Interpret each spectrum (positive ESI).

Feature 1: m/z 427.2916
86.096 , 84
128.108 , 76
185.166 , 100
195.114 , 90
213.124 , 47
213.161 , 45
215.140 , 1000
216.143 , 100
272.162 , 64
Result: C21H39N4O5+; most likely C21H38N4O5 as [M+H]+. No structure assigned. Likely class: Polypeptides. RT 150 s.
Peak assignments: 86.096: C5H12N+; 128.108: C7H14NO+; 185.166: C10H21N2O+; 213.124: C10H17N2O3+; 213.161: C11H21N2O2+; 215.140: C10H19N2O3+
Chance of each structure for C21H38N4O5 [M+H]+: CC(C)CC(NC(=O)C(N)C(C)C)C(=O)N1CCCC1C(=O)NC(C(=O)O)C(C)C: 30%; CCC(C)C(NC(=O)C(N)C(C)C)C(=O)N1CCCC1C(=O)NC(C(=O)O)C(C)C (in silico): 6%; CC(C)CC(N)C(=O)NC(C(=O)N1CCCC1C(=O)NC(C(=O)O)C(C)C)C(C)C (in silico): 3%; CCC(C)C(N)C(=O)NC(C(=O)N1CCCC1C(=O)NC(C(=O)O)C(C)C)C(C)C (in silico): 3%; none of these: 58%

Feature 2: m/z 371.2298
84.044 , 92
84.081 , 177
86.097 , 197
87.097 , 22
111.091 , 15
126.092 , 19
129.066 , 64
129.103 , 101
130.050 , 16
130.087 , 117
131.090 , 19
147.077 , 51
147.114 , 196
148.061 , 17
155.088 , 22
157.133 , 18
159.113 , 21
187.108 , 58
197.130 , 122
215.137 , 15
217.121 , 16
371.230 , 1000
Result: The ion is C17H31N4O5+. Likely class: Polypeptides. RT 40 s.
Peak assignments: 84.044: C4H6NO+; 84.081: C5H10N+; 86.097: C5H12N+; 126.092: C7H12NO+; 129.066: C5H9N2O2+; 129.103: C6H13N2O+; 130.050: C5H8NO3+; 130.087: C6H12NO2+; 147.077: C5H11N2O3+; 147.114: C6H15N2O2+; 148.061: C5H10NO4+; 157.133: C8H17N2O+; 159.113: C7H15N2O2+; 187.108: C8H15N2O3+; 371.230: C17H31N4O5+ (precursor)
Chance of each structure: Pyroglutamylisoleucyllysine, CCC(C)C(NC(=O)C1CCC(=O)N1)C(=O)NC(CCCCN)C(=O)O as [M+H]+: 21%; PyroGlu-Leu-Lys, CC(C)CC(NC(=O)C1CCC(=O)N1)C(=O)NC(CCCCN)C(=O)O as [M+H]+: 7%; glutamylisoleucyllysine, CCC(C)C(NC(=O)C(N)CCC(=O)O)C(=O)NC(CCCCN)C(=O)O as [M+H-H2O]+: 4%; glutamylleucyllysine, CC(C)CC(NC(=O)C(N)CCC(=O)O)C(=O)NC(CCCCN)C(=O)O as [M+H-H2O]+: 4%; none of these: 64%

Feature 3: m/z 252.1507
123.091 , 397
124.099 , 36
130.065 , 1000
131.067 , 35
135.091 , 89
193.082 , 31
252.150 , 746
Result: C16H18N3+; most likely C16H17N3 as [M+H]+. No structure assigned. Likely class: Indoles and derivatives. RT 204 s.
Peak assignments: 123.091: C7H11N2+; 130.065: C9H8N+; 135.091: C8H11N2+; 252.150: C16H18N3+ (precursor)

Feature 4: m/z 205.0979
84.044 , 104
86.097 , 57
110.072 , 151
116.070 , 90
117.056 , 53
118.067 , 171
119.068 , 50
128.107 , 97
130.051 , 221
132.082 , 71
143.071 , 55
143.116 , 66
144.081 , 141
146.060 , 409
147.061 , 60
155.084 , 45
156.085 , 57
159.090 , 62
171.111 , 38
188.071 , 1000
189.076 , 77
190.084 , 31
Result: C11H13N2O2+; most likely C11H12N2O2 as [M+H]+. No structure assigned. RT 62 s.
Peak assignments: 84.044: C4H6NO+; 116.070: C5H10NO2+ loss of C6H3N; 144.081: C10H10N+ loss of CH3NO2; 146.060: C9H8NO+ loss of C2H5NO; 188.071: C11H10NO2+ loss of NH3
Chance of each structure for C11H12N2O2 [M+H]+: Tryptophan, NC(Cc1c[nH]c2ccccc12)C(=O)O: 35%; none of these: 65%

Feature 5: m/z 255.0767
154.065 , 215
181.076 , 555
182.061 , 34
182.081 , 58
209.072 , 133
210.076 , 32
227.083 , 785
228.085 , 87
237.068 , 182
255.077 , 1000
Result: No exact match. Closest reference: 11-Hydroxycanthin-6-one, O=c1cccc2c1c1cc[nH]c3ccc(=O)n2c31 ([M+H]+ 237.0659), shifted by +18.0106 (+H2O). That gives C14H11N2O3+. The scaffold is a hypothesis. RT 190 s.
Peak assignments: 154.065: C11H8N+; 181.076: C12H9N2+ loss of C2H2O3; 182.061: C12H8NO+ loss of C2H3NO2; 209.072: C13H9N2O+ loss of CH2O2; 227.083: C13H11N2O2+ loss of CO; 255.077: C14H11N2O3+ (precursor)

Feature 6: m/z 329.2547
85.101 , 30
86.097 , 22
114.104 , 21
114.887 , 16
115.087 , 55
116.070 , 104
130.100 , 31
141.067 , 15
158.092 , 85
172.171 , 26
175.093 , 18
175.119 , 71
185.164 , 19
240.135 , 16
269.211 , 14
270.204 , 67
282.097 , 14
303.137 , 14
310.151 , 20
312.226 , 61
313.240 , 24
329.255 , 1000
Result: C16H33N4O3+; most likely C16H32N4O3 as [M+H]+. No structure assigned. Likely class: Carboxylic acids and derivatives. RT 183 s.
Peak assignments: 85.101: C6H13+; 86.097: C5H12N+; 115.087: C5H11N2O+; 116.070: C5H10NO2+; 158.092: C6H12N3O2+; 172.171: C10H22NO+; 175.119: C6H15N4O2+; 329.255: C16H33N4O3+ (precursor)
Chance of each structure for C16H32N4O3 [M+H]+: C10:0 N-Acyl Arginine, CCCCCCCCCC(=O)NC(CCCNC(=N)N)C(=O)O (in silico): 19%; none of these: 81%

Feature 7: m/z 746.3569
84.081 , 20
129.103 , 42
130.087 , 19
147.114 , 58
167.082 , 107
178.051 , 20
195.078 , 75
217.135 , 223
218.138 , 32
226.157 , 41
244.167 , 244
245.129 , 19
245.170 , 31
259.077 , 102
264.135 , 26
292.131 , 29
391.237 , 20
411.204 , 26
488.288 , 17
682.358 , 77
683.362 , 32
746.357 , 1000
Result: C35H52N7O9S+; most likely C35H51N7O9S as [M+H]+. No structure assigned. RT 143 s.
Peak assignments: 84.081: C5H10N+; 129.103: C6H13N2O+; 130.087: C6H12NO2+; 147.114: C6H15N2O2+; 167.082: C8H11N2O2+; 195.078: C9H11N2O3+; 245.129: C14H17N2O2+; 264.135: C13H18N3O3+; 746.357: C35H52N7O9S+ (precursor)
Chance of each structure for C35H51N7O9S [M+H]+: CS(=O)CCC(NC(=O)C1CCC(=O)N1)C(=O)N1CCCC1C(=O)NC(Cc1ccccc1)C(=O)N1CCCC1C(=O)NC(CCCCN)C(=O)O (in silico): 21%; none of these: 79%

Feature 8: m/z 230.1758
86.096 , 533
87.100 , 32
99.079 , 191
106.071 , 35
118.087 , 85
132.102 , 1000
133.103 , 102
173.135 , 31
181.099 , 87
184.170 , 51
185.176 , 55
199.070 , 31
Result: C12H24NO3+; most likely C12H23NO3 as [M+H]+. No structure assigned. Likely class: Carboxylic acids and derivatives. RT 195 s.
Peak assignments: 86.096: C5H12N+; 99.079: C6H11O+; 118.087: C5H12NO2+; 132.102: C6H14NO2+ loss of C6H10O; 184.170: C11H22NO+ loss of CH2O2

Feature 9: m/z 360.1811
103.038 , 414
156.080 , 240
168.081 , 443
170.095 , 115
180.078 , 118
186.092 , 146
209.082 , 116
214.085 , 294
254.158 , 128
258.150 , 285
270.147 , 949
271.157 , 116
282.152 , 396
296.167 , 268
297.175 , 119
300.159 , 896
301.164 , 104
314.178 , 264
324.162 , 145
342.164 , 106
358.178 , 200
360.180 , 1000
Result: C20H26NO5+; most likely C20H25NO5 as [M+H]+. No structure assigned. RT 192 s.
Peak assignments: 156.080: C11H10N+; 168.081: C12H10N+; 180.078: C10H12O3+•; 186.092: C12H12NO+; 209.082: C14H11NO+•; 214.085: C13H12NO2+; 258.150: C16H20NO2+; 270.147: C17H20NO2+ loss of C3H6O3; 271.157: C17H21NO2+•; 296.167: C19H22NO2+ loss of CH2O2 + H2O; 300.159: C18H22NO3+ loss of C2H4O2; 324.162: C20H22NO3+ loss of 2 H2O

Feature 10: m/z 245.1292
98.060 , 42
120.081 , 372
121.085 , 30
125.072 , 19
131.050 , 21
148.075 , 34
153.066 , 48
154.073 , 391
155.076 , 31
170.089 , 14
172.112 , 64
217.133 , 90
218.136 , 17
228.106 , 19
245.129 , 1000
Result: The ion is C14H17N2O2+. Likely class: Carboxylic acids and derivatives. RT 153 s.
Peak assignments: 98.060: C5H8NO+; 120.081: C8H10N+; 125.072: C6H9N2O+; 131.050: C9H7O+; 148.075: C9H10NO+ loss of C5H7NO; 153.066: C7H9N2O2+ loss of C7H8; 154.073: C7H10N2O2+•; 172.112: C12H14N+ loss of C2H3NO2; 217.133: C13H17N2O+ loss of CO; 245.129: C14H17N2O2+ (precursor)

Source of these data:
Source: Escherichia coli
MS platform: maXis 4G
Study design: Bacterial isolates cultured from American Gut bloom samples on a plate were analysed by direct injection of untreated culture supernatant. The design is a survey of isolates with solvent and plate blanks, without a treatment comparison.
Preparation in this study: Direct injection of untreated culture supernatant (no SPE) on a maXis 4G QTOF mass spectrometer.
Setting: American Gut bloom isolates
Material: culture supernatant
Extract: untreated, no SPE
Method: direct injection, maXis 4G
Dataset: AMG Bloom Attack untreated supernatant
